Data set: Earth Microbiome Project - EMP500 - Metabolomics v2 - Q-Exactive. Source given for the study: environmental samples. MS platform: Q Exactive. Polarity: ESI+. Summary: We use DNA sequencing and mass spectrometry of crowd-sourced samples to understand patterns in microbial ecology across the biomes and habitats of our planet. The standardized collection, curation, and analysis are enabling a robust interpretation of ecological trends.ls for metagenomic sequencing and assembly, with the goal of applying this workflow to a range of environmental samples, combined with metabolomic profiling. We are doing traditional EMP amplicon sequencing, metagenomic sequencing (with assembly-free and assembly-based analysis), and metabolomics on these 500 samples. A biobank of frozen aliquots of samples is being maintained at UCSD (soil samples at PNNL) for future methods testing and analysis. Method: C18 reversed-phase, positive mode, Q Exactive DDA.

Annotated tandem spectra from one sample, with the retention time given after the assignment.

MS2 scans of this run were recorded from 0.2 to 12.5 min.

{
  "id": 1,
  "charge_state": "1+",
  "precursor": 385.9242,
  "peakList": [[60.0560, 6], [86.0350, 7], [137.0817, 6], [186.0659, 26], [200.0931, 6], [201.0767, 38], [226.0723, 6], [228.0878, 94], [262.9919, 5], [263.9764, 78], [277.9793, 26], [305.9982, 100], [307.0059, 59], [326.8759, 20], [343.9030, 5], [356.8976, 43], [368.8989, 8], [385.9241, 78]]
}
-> C11H10Br2N5O+; most likely C11H9Br2N5O as [M+H]+. No structure assigned. tR 2.6 min.
Ranked candidates for C11H9Br2N5O [M+H]+: Stevensine, Nc1nc(C2=CCNC(=O)c3[nH]c(Br)c(Br)c32)c[nH]1 (0.17); N=c1[nH]cc(C2=CCNC(=O)c3[nH]cc(Br)c32)n1Br (0.07); none of these (0.76)
Annotated peaks: m/z 385.9241 C11H10Br2N5O+ precursor; m/z 368.8989 C11H7Br2N4O+ loss of NH3; m/z 356.8976 C10H7Br2N4O+ loss of CH3N; m/z 343.9030 C10H8Br2N3O+ loss of CH2N2; m/z 326.8759 C10H5Br2N2O+ loss of CH5N3; m/z 307.0059 C11H10BrN5O+•; m/z 305.9982 C11H9BrN5O+ loss of HBr; m/z 277.9793 C10H7BrN4O+•; m/z 263.9764 C10H7BrN3O+ loss of CH3BrN2; m/z 262.9919 C10H8BrN4+ loss of CH2BrNO; m/z 201.0767 C10H9N4O+ loss of CHBr2N; m/z 200.0931 C10H10N5+ loss of CBr2O; m/z 186.0659 C10H8N3O+ loss of CH2Br2N2; m/z 137.0817 C6H9N4+

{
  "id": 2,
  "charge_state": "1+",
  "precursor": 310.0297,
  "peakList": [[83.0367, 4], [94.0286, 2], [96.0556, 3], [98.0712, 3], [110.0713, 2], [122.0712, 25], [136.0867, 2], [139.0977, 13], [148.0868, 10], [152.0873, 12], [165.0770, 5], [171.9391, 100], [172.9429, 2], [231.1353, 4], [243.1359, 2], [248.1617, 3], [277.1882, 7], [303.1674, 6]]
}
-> C11H13BrN5O+; most likely C11H12BrN5O as [M+H]+. No structure assigned. tR 3.3 min.
Ranked candidates for C11H12BrN5O [M+H]+: Nc1ncc(CC=CNC(=O)c2cc(Br)c[nH]2)[nH]1 (0.16); N=c1[nH]cc(C=CCNC(=O)c2ccc(Br)[nH]2)[nH]1 (0.08); NC1=NCC(=CC2CN=C(c3cc(Br)c[nH]3)O2)N1 (0.05); none of these (0.71)
Annotated peaks: m/z 171.9391 C5H3BrNO+ loss of C6H10N4; m/z 165.0770 C7H9N4O+ loss of C4H4BrN; m/z 148.0868 C8H10N3+ loss of C3H3BrN2O; m/z 139.0977 C6H11N4+ loss of C5H2BrNO; m/z 122.0712 C6H8N3+ loss of C5H5BrN2O

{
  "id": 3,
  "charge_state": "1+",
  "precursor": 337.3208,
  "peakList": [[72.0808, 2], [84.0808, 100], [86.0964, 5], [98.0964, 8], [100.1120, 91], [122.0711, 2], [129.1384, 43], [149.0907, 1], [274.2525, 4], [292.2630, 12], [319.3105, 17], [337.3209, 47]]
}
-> Ion formula C21H41N2O+; adduct and structure open. tR 3.0 min.
Annotated peaks: m/z 337.3209 C21H41N2O+ precursor; m/z 319.3105 C21H39N2+ loss of H2O; m/z 292.2630 C19H34NO+ loss of C2H7N; m/z 274.2525 C19H32N+ loss of C2H9NO; m/z 129.1384 C7H17N2+; m/z 100.1120 C6H14N+; m/z 98.0964 C6H12N+; m/z 86.0964 C5H12N+; m/z 84.0808 C5H10N+

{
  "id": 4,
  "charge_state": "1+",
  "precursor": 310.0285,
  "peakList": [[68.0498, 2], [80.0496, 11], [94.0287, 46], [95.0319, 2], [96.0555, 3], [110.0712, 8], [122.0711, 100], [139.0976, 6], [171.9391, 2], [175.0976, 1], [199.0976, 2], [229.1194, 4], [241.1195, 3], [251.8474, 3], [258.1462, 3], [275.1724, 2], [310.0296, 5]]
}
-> Formula C11H12BrN5O, ion [M+H]+. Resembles N-[3-(2-amino-1H-imidazol-5-yl)prop-2-enyl]-4-bromo-1H-pyrrole-2-carboxamide (Nc1nc(C=CCNC(=O)c2cc(Br)c[nH]2)c[nH]1) but not peak for peak; possibly an isomer. tR 2.9 min.
Annotated peaks: m/z 310.0296 C11H13BrN5O+ precursor; m/z 171.9391 C5H3BrNO+ loss of C6H10N4; m/z 139.0976 C6H11N4+ loss of C5H2BrNO; m/z 122.0711 C6H8N3+ loss of C5H5BrN2O; m/z 110.0712 C5H8N3+ loss of C6H5BrN2O; m/z 96.0555 C4H6N3+; m/z 80.0496 C5H6N+; m/z 68.0498 C4H6N+

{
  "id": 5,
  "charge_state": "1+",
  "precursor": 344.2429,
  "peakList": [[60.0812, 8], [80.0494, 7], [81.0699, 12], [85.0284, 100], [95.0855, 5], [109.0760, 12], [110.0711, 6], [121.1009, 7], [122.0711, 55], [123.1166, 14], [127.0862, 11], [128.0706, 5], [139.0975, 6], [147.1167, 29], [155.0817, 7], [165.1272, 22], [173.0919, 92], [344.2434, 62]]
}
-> Level 3: CAR 11:1;O | C18H33NO5 | [M+H]+. tR 3.2 min.
Annotated peaks: m/z 344.2434 C18H34NO5+ precursor; m/z 165.1272 C11H17O+ loss of C7H17NO4; m/z 147.1167 C11H15+ loss of C7H19NO5; m/z 128.0706 C6H10NO2+; m/z 123.1166 C9H15+; m/z 121.1009 C9H13+; m/z 95.0855 C7H11+; m/z 85.0284 C4H5O2+; m/z 81.0699 C6H9+; m/z 80.0494 C5H6N+; m/z 60.0812 C3H10N+

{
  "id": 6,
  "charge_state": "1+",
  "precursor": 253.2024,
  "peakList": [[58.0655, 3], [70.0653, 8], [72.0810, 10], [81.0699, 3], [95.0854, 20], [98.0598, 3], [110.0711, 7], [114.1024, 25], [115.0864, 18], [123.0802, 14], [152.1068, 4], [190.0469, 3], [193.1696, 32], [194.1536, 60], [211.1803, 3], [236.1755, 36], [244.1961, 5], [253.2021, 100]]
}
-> Level 3: related to the [M+H]+ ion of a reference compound, C=CC(=O)NCCCCN=C(N)N, with +C5H8 (+68.0626 Da). 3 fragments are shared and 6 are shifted. That gives C13H24N4O ([M+H]+). The scaffold is a hypothesis. tR 3.0 min.
Annotated peaks: m/z 253.2021 C13H25N4O+ precursor; m/z 236.1755 C13H22N3O+ loss of NH3; m/z 211.1803 C12H23N2O+ loss of CH2N2; m/z 194.1536 C12H20NO+ loss of CH5N3; m/z 193.1696 C12H21N2+ loss of CH4N2O; m/z 152.1068 C9H14NO+ loss of C4H11N3; m/z 123.0802 C8H11O+ loss of C5H14N4; m/z 115.0864 C5H11N2O+ loss of C8H14N2; m/z 114.1024 C5H12N3+ loss of C8H13NO; m/z 98.0598 C5H8NO+ loss of C8H17N3; m/z 72.0810 C4H10N+ loss of C9H15N3O

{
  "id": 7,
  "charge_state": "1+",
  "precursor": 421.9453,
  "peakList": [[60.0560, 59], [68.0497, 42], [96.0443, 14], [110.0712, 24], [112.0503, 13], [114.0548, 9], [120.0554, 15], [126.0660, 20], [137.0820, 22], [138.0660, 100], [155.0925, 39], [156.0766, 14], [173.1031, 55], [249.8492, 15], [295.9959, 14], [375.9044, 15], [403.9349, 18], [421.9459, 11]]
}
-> C11H14Br2N5O3+; most likely C11H13Br2N5O3 as [M+H]+. No structure assigned. Class: Carboxylic acids and derivatives. tR 2.4 min.
Ranked candidates for C11H13Br2N5O3 [M+H]+: NC1=NC(O)(CCCNC(=O)c2cc(Br)c(Br)[nH]2)C(=O)N1 (0.07); N=C1NC(=O)C(CC(O)CNC(=O)c2cc(Br)c(Br)[nH]2)N1 (in silico) (0.04); none of these (0.89)
Annotated peaks: m/z 421.9459 C11H14Br2N5O3+ precursor; m/z 403.9349 C11H12Br2N5O2+ loss of H2O; m/z 375.9044 C9H8Br2N5O2+ loss of C2H6O; m/z 249.8492 C5H2Br2NO+ loss of C6H12N4O2; m/z 173.1031 C6H13N4O2+; m/z 156.0766 C6H10N3O2+; m/z 155.0925 C6H11N4O+; m/z 138.0660 C6H8N3O+; m/z 137.0820 C6H9N4+; m/z 126.0660 C5H8N3O+; m/z 120.0554 C6H6N3+; m/z 114.0548 C5H8NO2+; m/z 112.0503 C4H6N3O+; m/z 110.0712 C5H8N3+; m/z 96.0443 C5H6NO+; m/z 68.0497 C4H6N+

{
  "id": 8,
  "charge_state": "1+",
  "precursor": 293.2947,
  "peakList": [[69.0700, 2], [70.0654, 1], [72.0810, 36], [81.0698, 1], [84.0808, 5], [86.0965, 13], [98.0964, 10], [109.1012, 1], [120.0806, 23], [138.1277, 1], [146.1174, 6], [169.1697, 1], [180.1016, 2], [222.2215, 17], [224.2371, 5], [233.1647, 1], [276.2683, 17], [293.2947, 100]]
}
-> Ion formula C19H37N2+; adduct and structure open. tR 3.0 min.
Annotated peaks: m/z 293.2947 C19H37N2+ precursor; m/z 276.2683 C19H34N+ loss of NH3; m/z 224.2371 C15H30N+ loss of C4H7N; m/z 222.2215 C15H28N+ loss of C4H9N; m/z 120.0806 C8H10N+ loss of C11H27N; m/z 98.0964 C6H12N+ loss of C13H25N; m/z 86.0965 C5H12N+; m/z 84.0808 C5H10N+; m/z 72.0810 C4H10N+; m/z 69.0700 C5H9+

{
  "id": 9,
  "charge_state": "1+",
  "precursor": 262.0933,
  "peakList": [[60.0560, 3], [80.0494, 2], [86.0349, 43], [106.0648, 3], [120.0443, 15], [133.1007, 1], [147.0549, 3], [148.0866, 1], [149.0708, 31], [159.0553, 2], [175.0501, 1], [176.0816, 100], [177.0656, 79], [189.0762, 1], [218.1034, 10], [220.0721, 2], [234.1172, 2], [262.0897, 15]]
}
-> C11H12N5O3+; most likely C11H11N5O3 as [M+H]+. No structure assigned. tR 3.2 min.
Annotated peaks: m/z 218.1034 C10H12N5O+ loss of CO2; m/z 177.0656 C9H9N2O2+ loss of C2H3N3O; m/z 176.0816 C9H10N3O+ loss of C2H2N2O2; m/z 149.0708 C8H9N2O+ loss of C3H3N3O2; m/z 120.0443 C7H6NO+ loss of C4H6N4O2

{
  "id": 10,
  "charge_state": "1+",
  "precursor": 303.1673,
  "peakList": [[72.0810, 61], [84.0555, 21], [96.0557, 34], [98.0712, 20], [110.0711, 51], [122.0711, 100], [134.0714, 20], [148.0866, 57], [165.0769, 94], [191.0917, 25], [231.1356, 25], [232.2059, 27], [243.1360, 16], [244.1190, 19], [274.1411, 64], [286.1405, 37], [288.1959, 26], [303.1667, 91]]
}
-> C13H19N8O+; most likely C13H18N8O as [M+H]+. No structure assigned. tR 3.2 min.
Annotated peaks: m/z 303.1667 C13H19N8O+ precursor; m/z 286.1405 C13H16N7O+ loss of NH3; m/z 274.1411 C12H16N7O+ loss of CH3N; m/z 244.1190 C12H14N5O+ loss of CH5N3; m/z 231.1356 C11H15N6+ loss of C2H4N2O; m/z 191.0917 C9H11N4O+ loss of C4H8N4; m/z 165.0769 C7H9N4O+ loss of C6H10N4; m/z 148.0866 C8H10N3+ loss of C5H9N5O; m/z 134.0714 C7H8N3+ loss of C6H11N5O; m/z 122.0711 C6H8N3+ loss of C7H11N5O; m/z 110.0711 C5H8N3+ loss of C8H11N5O; m/z 98.0712 C4H8N3+; m/z 96.0557 C4H6N3+; m/z 84.0555 C3H6N3+; m/z 72.0810 C4H10N+

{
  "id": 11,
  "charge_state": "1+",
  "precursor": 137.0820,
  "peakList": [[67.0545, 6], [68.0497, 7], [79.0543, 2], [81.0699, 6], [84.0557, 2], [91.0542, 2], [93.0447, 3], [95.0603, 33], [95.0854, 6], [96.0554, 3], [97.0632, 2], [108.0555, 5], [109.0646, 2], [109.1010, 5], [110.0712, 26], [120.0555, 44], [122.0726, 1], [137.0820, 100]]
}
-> Ion formula C6H9N4+; adduct and structure open. tR 2.9 min.
Annotated peaks: m/z 137.0820 C6H9N4+ precursor; m/z 120.0555 C6H6N3+ loss of NH3; m/z 110.0712 C5H8N3+ loss of HCN; m/z 108.0555 C5H6N3+ loss of CH3N; m/z 96.0554 C4H6N3+ loss of C2H3N; m/z 95.0603 C5H7N2+ loss of CH2N2; m/z 93.0447 C5H5N2+ loss of CH4N2; m/z 68.0497 C4H6N+ loss of C2H3N3

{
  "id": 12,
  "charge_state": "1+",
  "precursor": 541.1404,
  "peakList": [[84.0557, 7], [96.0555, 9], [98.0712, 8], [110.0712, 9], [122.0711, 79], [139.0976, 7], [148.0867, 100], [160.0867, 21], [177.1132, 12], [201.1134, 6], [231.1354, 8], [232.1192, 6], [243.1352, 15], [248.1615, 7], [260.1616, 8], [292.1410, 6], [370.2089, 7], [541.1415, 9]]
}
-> Level 3: C22H25BrN10O2 | [M+H]+ | c1cc[nH]c1C(=O)NCC1C(CNC(=O)c2cc(Br)c[nH]2)C(c2c[nH]c(N)n2)C1c1cnc(N)[nH]1 or isomer. tR 2.6 min.
Annotated peaks: m/z 541.1415 C22H26BrN10O2+ precursor; m/z 370.2089 C17H24N9O+ loss of C5H2BrNO; m/z 260.1616 C12H18N7+; m/z 248.1615 C11H18N7+; m/z 243.1352 C12H15N6+; m/z 231.1354 C11H15N6+; m/z 160.0867 C9H10N3+; m/z 148.0867 C8H10N3+; m/z 139.0976 C6H11N4+; m/z 122.0711 C6H8N3+; m/z 110.0712 C5H8N3+; m/z 98.0712 C4H8N3+; m/z 96.0555 C4H6N3+

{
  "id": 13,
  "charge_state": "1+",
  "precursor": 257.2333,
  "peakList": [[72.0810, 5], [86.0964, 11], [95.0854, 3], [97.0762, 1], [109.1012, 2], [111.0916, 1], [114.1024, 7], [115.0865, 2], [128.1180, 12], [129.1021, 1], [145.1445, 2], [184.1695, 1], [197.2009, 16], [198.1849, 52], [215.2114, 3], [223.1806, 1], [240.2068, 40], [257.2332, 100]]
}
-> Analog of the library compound (CCCCCCC(=O)NCCCCN=C(N)N); mass difference +14.0157, +CH2. (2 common, 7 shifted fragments) Formula C13H28N4O, [M+H]+. Likely change: one more CH2 (methylated form or homolog). The scaffold is a hypothesis. tR 3.3 min.
Annotated peaks: m/z 257.2332 C13H29N4O+ precursor; m/z 240.2068 C13H26N3O+ loss of NH3; m/z 215.2114 C12H27N2O+ loss of CH2N2; m/z 198.1849 C12H24NO+ loss of CH5N3; m/z 197.2009 C12H25N2+ loss of CH4N2O; m/z 184.1695 C11H22NO+ loss of C2H7N3; m/z 129.1021 C6H13N2O+ loss of C7H16N2; m/z 128.1180 C6H14N3+ loss of C7H15NO; m/z 115.0865 C5H11N2O+ loss of C8H18N2; m/z 114.1024 C5H12N3+ loss of C8H17NO; m/z 111.0916 C6H11N2+ loss of C7H18N2O; m/z 109.1012 C8H13+ loss of C5H16N4O; m/z 97.0762 C5H9N2+ loss of C8H20N2O; m/z 95.0854 C7H11+ loss of C6H18N4O; m/z 86.0964 C5H12N+ loss of C8H17N3O; m/z 72.0810 C4H10N+ loss of C9H19N3O

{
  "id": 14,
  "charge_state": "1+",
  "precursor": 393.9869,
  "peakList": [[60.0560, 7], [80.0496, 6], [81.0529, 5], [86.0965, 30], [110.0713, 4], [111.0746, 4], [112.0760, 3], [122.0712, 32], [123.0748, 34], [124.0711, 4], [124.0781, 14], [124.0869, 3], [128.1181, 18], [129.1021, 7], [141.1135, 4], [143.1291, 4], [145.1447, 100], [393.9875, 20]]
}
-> C11H18Br2N5O+; most likely C11H17Br2N5O as [M+H]+. No structure assigned. tR 3.3 min.
Ranked candidates for C11H17Br2N5O [M+H]+: N=C(N)NCCCCCNC(=O)c1cc(Br)c(Br)[nH]1 (in silico) (0.17); none of these (0.83)
Annotated peaks: m/z 393.9875 C11H18Br2N5O+ precursor; m/z 145.1447 C6H17N4+; m/z 143.1291 C6H15N4+; m/z 129.1021 C6H13N2O+; m/z 128.1181 C6H14N3+; m/z 122.0712 C6H8N3+; m/z 110.0713 C5H8N3+; m/z 86.0965 C5H12N+; m/z 80.0496 C5H6N+

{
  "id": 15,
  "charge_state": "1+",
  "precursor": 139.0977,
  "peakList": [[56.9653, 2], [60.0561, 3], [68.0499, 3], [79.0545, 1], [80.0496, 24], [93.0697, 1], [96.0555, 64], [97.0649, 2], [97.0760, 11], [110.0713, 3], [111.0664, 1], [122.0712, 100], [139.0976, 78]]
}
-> C6H11N4+; most likely C6H10N4 as [M+H]+. No structure assigned. tR 2.3 min.
Annotated peaks: m/z 139.0976 C6H11N4+ precursor; m/z 122.0712 C6H8N3+ loss of NH3; m/z 97.0760 C5H9N2+ loss of CH2N2; m/z 96.0555 C4H6N3+ loss of C2H5N; m/z 80.0496 C5H6N+ loss of CH5N3

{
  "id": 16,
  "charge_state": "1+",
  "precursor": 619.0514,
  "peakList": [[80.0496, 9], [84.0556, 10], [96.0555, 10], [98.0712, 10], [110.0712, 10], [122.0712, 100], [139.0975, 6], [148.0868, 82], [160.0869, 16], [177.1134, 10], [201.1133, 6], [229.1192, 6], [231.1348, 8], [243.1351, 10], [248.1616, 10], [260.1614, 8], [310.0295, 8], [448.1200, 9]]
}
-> C22H25Br2N10O2+; most likely C22H24Br2N10O2 as [M+H]+. No structure assigned. tR 3.1 min.
Ranked candidates for C22H24Br2N10O2 [M+H]+: Sceptrin, N=c1[nH]cc(C2C(CNC(=O)c3cc(Br)c[nH]3)C(CNC(=O)c3cc(Br)c[nH]3)C2c2c[nH]c(=N)[nH]2)[nH]1 (0.39); Ageliferin, Nc1nc(C2c3[nH]c(N)nc3CC(CNC(=O)c3cc(Br)c[nH]3)C2CNC(=O)c2cc(Br)c[nH]2)c[nH]1 (0.28); Nc1ncc(C(CCNC(=O)c2cc(Br)c[nH]2)c2[nH]c(N)nc2C=CCNC(=O)c2cc(Br)c[nH]2)[nH]1 (0.09); none of these (0.24)
Annotated peaks: m/z 448.1200 C17H23BrN9O+ loss of C5H2BrNO; m/z 310.0295 C11H13BrN5O+; m/z 260.1614 C12H18N7+; m/z 248.1616 C11H18N7+; m/z 243.1351 C12H15N6+; m/z 231.1348 C11H15N6+; m/z 229.1192 C11H13N6+; m/z 201.1133 C11H13N4+; m/z 160.0869 C9H10N3+; m/z 148.0868 C8H10N3+; m/z 139.0975 C6H11N4+; m/z 122.0712 C6H8N3+; m/z 110.0712 C5H8N3+; m/z 98.0712 C4H8N3+; m/z 96.0555 C4H6N3+; m/z 84.0556 C3H6N3+; m/z 80.0496 C5H6N+

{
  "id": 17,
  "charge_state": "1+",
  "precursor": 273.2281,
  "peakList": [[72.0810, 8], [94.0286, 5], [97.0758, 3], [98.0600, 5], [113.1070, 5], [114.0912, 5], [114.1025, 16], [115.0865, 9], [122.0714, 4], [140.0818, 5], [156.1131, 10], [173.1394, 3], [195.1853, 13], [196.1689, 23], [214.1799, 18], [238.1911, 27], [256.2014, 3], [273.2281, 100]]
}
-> C13H29N4O2+; most likely C13H28N4O2 as [M+H]+. No structure assigned. tR 2.5 min.
Ranked candidates for C13H28N4O2 [M+H]+: CCCCCC(O)CC(=O)NCCCCNC(=N)N (in silico) (0.18); none of these (0.82)
Annotated peaks: m/z 273.2281 C13H29N4O2+ precursor; m/z 256.2014 C13H26N3O2+ loss of NH3; m/z 238.1911 C13H24N3O+ loss of H2O + NH3; m/z 214.1799 C12H24NO2+ loss of CH5N3; m/z 196.1689 C12H22NO+ loss of CH7N3O; m/z 195.1853 C12H23N2+ loss of CH6N2O2; m/z 173.1394 C7H17N4O+ loss of C6H12O; m/z 156.1131 C7H14N3O+ loss of C6H15NO; m/z 140.0818 C6H10N3O+ loss of C7H19NO; m/z 122.0714 C6H8N3+ loss of C7H21NO2; m/z 115.0865 C5H11N2O+ loss of C8H18N2O; m/z 114.1025 C5H12N3+ loss of C8H17NO2; m/z 114.0912 C6H12NO+ loss of C7H17N3O; m/z 113.1070 C6H13N2+ loss of C7H16N2O2; m/z 98.0600 C5H8NO+ loss of C8H21N3O; m/z 97.0758 C5H9N2+ loss of C8H20N2O2; m/z 94.0286 C5H4NO+ loss of C8H25N3O; m/z 72.0810 C4H10N+

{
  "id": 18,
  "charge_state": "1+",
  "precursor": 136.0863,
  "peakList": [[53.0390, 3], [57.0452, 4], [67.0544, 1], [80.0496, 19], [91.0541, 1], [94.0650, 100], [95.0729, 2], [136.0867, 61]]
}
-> Ion formula C7H10N3+; adduct and structure open. tR 2.5 min.
Ranked candidates for C7H9N3 [M+H]+: (1-methylpyrrol-2-yl)methylcyanamide, Cn1cccc1CNC#N (0.12); 2-methyl-2,7-diazabicyclo[4.1.0]hept-3-ene-7-carbonitrile, CN1C=CCC2C1N2C#N (0.03); none of these (0.85)
Annotated peaks: m/z 136.0867 C7H10N3+ precursor; m/z 94.0650 C6H8N+ loss of CH2N2; m/z 80.0496 C5H6N+ loss of C2H4N2

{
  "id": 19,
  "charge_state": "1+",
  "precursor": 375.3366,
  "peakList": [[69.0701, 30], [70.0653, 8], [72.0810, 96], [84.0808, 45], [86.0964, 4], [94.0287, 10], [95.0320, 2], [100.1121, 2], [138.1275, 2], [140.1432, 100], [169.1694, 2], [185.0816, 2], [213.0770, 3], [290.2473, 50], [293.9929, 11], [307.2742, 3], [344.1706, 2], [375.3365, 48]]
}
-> C24H43N2O+; most likely C24H42N2O as [M+H]+. No structure assigned. tR 3.2 min.
Annotated peaks: m/z 375.3365 C24H43N2O+ precursor; m/z 290.2473 C19H32NO+ loss of C5H11N; m/z 140.1432 C9H18N+; m/z 94.0287 C5H4NO+; m/z 84.0808 C5H10N+; m/z 72.0810 C4H10N+; m/z 70.0653 C4H8N+; m/z 69.0701 C5H9+

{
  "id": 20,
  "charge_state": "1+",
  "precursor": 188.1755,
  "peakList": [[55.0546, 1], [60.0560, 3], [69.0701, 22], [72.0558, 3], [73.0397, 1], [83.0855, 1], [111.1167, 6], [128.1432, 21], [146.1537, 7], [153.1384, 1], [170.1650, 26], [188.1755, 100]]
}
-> C9H22N3O+; most likely C9H21N3O as [M+H]+. No structure assigned. tR 2.5 min.
Annotated peaks: m/z 188.1755 C9H22N3O+ precursor; m/z 170.1650 C9H20N3+ loss of H2O; m/z 153.1384 C9H17N2+ loss of H2O + NH3; m/z 146.1537 C8H20NO+ loss of CH2N2; m/z 128.1432 C8H18N+ loss of CH4N2O; m/z 111.1167 C8H15+ loss of CH7N3O; m/z 69.0701 C5H9+ loss of C4H13N3O; m/z 55.0546 C4H7+ loss of C5H15N3O

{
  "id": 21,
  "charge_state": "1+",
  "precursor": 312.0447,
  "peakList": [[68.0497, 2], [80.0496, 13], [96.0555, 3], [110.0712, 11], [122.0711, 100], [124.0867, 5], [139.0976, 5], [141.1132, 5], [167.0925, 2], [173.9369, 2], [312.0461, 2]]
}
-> C11H15BrN5O+; most likely C11H14BrN5O as [M+H]+. No structure assigned. tR 2.2 min.
Annotated peaks: m/z 312.0461 C11H15BrN5O+ precursor; m/z 141.1132 C6H13N4+ loss of C5H2BrNO; m/z 139.0976 C6H11N4+ loss of C5H4BrNO; m/z 124.0867 C6H10N3+ loss of C5H5BrN2O; m/z 122.0711 C6H8N3+ loss of C5H7BrN2O; m/z 110.0712 C5H8N3+; m/z 80.0496 C5H6N+

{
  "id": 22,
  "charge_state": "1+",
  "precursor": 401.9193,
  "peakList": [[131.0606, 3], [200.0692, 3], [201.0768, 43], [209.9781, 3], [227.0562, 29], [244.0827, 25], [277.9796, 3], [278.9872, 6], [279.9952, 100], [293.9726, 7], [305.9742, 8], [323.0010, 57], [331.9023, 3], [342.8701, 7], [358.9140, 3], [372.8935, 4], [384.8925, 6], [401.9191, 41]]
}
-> C11H10Br2N5O2+; most likely C11H9Br2N5O2 as [M+H]+. No structure assigned. tR 2.6 min.
Ranked candidates for C11H9Br2N5O2 [M+H]+: Nc1nc(O)c(C2=CCNC(=O)c3[nH]c(Br)c(Br)c32)[nH]1 (0.46); none of these (0.54)
Annotated peaks: m/z 401.9191 C11H10Br2N5O2+ precursor; m/z 384.8925 C11H7Br2N4O2+ loss of NH3; m/z 342.8701 C10H5Br2N2O2+ loss of CH5N3; m/z 323.0010 C11H10BrN5O2+•; m/z 279.9952 C10H9BrN4O+•; m/z 278.9872 C10H8BrN4O+ loss of CH2BrNO; m/z 201.0768 C10H9N4O+

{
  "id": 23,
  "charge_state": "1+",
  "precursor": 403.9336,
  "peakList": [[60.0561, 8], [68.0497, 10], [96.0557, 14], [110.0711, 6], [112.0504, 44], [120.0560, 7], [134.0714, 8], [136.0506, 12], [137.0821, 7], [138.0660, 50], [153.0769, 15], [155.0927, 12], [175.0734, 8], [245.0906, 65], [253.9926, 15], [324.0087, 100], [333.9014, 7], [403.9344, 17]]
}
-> C11H12Br2N5O2+; most likely C11H11Br2N5O2 as [M+H]+. No structure assigned. tR 2.4 min.
Ranked candidates for C11H11Br2N5O2 [M+H]+: NC1=NC(CC2CNC(=O)c3cc(Br)c(Br)n32)C(=O)N1 (0.18); Nc1nc(O)c(C2CCNC(=O)c3[nH]c(Br)c(Br)c32)[nH]1 (0.11); NC1=NC(C=CCNC(=O)c2cc(Br)c(Br)[nH]2)C(=O)N1 (0.03); none of these (0.68)
Annotated peaks: m/z 403.9344 C11H12Br2N5O2+ precursor; m/z 324.0087 C11H11BrN5O2+ loss of HBr; m/z 253.9926 C9H9BrN3O+ loss of C2H3BrN2O; m/z 155.0927 C6H11N4O+; m/z 153.0769 C6H9N4O+; m/z 138.0660 C6H8N3O+; m/z 137.0821 C6H9N4+; m/z 136.0506 C6H6N3O+; m/z 134.0714 C7H8N3+; m/z 120.0560 C6H6N3+; m/z 112.0504 C4H6N3O+; m/z 110.0711 C5H8N3+; m/z 96.0557 C4H6N3+; m/z 68.0497 C4H6N+

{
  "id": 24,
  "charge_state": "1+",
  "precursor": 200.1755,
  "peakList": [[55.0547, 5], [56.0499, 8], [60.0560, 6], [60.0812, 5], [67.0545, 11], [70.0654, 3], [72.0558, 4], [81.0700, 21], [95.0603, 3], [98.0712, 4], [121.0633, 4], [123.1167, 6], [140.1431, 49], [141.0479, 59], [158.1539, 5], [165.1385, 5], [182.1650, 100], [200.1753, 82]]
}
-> C10H22N3O+; most likely C10H21N3O as [M+H]+. No structure assigned. tR 3.0 min.
Annotated peaks: m/z 200.1753 C10H22N3O+ precursor; m/z 182.1650 C10H20N3+ loss of H2O; m/z 165.1385 C10H17N2+ loss of H2O + NH3; m/z 158.1539 C9H20NO+ loss of CH2N2; m/z 140.1431 C9H18N+ loss of CH4N2O; m/z 123.1167 C9H15+ loss of CH7N3O; m/z 81.0700 C6H9+ loss of C4H13N3O; m/z 67.0545 C5H7+ loss of C5H15N3O; m/z 60.0812 C3H10N+ loss of C7H12N2O; m/z 56.0499 C3H6N+ loss of C7H16N2O; m/z 55.0547 C4H7+ loss of C6H15N3O

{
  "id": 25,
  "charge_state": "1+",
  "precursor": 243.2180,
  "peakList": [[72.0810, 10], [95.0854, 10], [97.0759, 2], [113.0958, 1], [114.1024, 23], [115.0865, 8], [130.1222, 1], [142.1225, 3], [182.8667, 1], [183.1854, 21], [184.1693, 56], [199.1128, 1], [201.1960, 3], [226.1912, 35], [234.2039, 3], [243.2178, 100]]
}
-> C12H27N4O+; most likely C12H26N4O as [M+H]+. No structure assigned. tR 2.8 min.
Annotated peaks: m/z 243.2178 C12H27N4O+ precursor; m/z 226.1912 C12H24N3O+ loss of NH3; m/z 201.1960 C11H25N2O+ loss of CH2N2; m/z 184.1693 C11H22NO+ loss of CH5N3; m/z 183.1854 C11H23N2+ loss of CH4N2O; m/z 142.1225 C8H16NO+ loss of C4H11N3; m/z 115.0865 C5H11N2O+ loss of C7H16N2; m/z 114.1024 C5H12N3+ loss of C7H15NO; m/z 95.0854 C7H11+ loss of C5H16N4O; m/z 72.0810 C4H10N+ loss of C8H17N3O

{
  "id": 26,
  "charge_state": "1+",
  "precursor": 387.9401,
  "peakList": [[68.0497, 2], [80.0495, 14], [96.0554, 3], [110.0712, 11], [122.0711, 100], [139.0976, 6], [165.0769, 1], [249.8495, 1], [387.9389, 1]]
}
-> C11H11Br2N5O, seen as [M+H]+. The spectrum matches Oroidin - CASMI2016 Category 1 - Challenge 7, Nc1nc(C=CCNC(=O)c2cc(Br)c(Br)[nH]2)c[nH]1 (MSI level 2). tR 3.2 min.
Annotated peaks: m/z 387.9389 C11H12Br2N5O+ precursor; m/z 165.0769 C7H9N4O+ from *C(=O)NCC=Cc1c[nH]c(N)n1; m/z 139.0976 C6H11N4+ from *NCC=Cc1c[nH]c(N)n1; m/z 122.0711 C6H8N3+ from *CC=Cc1c[nH]c(N)n1; m/z 110.0712 C5H8N3+ from *C=Cc1c[nH]c(N)n1; m/z 96.0554 C4H6N3+; m/z 80.0495 C5H6N+; m/z 68.0497 C4H6N+

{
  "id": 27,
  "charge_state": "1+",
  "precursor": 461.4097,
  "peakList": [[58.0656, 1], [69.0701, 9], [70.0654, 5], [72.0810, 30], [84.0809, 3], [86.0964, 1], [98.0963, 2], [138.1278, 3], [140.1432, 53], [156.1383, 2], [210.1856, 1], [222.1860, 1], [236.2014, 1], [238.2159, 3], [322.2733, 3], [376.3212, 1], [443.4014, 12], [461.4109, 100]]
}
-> C29H53N2O2+; most likely C29H52N2O2 as [M+H]+. No structure assigned. tR 2.9 min.
Annotated peaks: m/z 461.4109 C29H53N2O2+ precursor; m/z 322.2733 C20H36NO2+ loss of C9H17N; m/z 238.2159 C15H28NO+; m/z 140.1432 C9H18N+; m/z 138.1278 C9H16N+; m/z 84.0809 C5H10N+; m/z 72.0810 C4H10N+; m/z 70.0654 C4H8N+; m/z 69.0701 C5H9+

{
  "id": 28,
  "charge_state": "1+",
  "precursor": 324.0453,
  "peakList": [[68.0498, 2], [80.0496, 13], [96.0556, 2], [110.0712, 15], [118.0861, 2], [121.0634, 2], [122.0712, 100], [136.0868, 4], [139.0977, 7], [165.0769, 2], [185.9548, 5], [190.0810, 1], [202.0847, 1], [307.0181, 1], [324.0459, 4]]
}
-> C12H15BrN5O+; most likely C12H14BrN5O as [M+H]+. No structure assigned. Class: Carboxylic acids and derivatives. tR 3.0 min.
Ranked candidates for C12H14BrN5O [M+H]+: Cc1[nH]c(C(=O)NCC=Cc2cnc(N)[nH]2)cc1Br (0.09); Cn1c(CC=CNC(=O)c2cc(Br)c[nH]2)cnc1N (0.08); Nc1ncc(C=CCNC(=O)Cc2cc(Br)c[nH]2)[nH]1 (in silico) (0.04); none of these (0.79)
Annotated peaks: m/z 324.0459 C12H15BrN5O+ precursor; m/z 185.9548 C6H5BrNO+ loss of C6H10N4; m/z 139.0977 C6H11N4+ loss of C6H4BrNO; m/z 136.0868 C7H10N3+ loss of C5H5BrN2O; m/z 122.0712 C6H8N3+; m/z 110.0712 C5H8N3+; m/z 80.0496 C5H6N+

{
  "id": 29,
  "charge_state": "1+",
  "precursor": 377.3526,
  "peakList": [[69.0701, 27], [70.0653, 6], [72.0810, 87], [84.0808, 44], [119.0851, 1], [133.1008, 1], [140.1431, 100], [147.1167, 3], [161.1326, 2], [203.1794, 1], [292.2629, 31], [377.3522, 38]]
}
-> C24H45N2O+; most likely C24H44N2O as [M+H]+. No structure assigned. tR 3.0 min.
Annotated peaks: m/z 377.3522 C24H45N2O+ precursor; m/z 292.2629 C19H34NO+ loss of C5H11N; m/z 140.1431 C9H18N+; m/z 84.0808 C5H10N+; m/z 72.0810 C4H10N+; m/z 70.0653 C4H8N+; m/z 69.0701 C5H9+
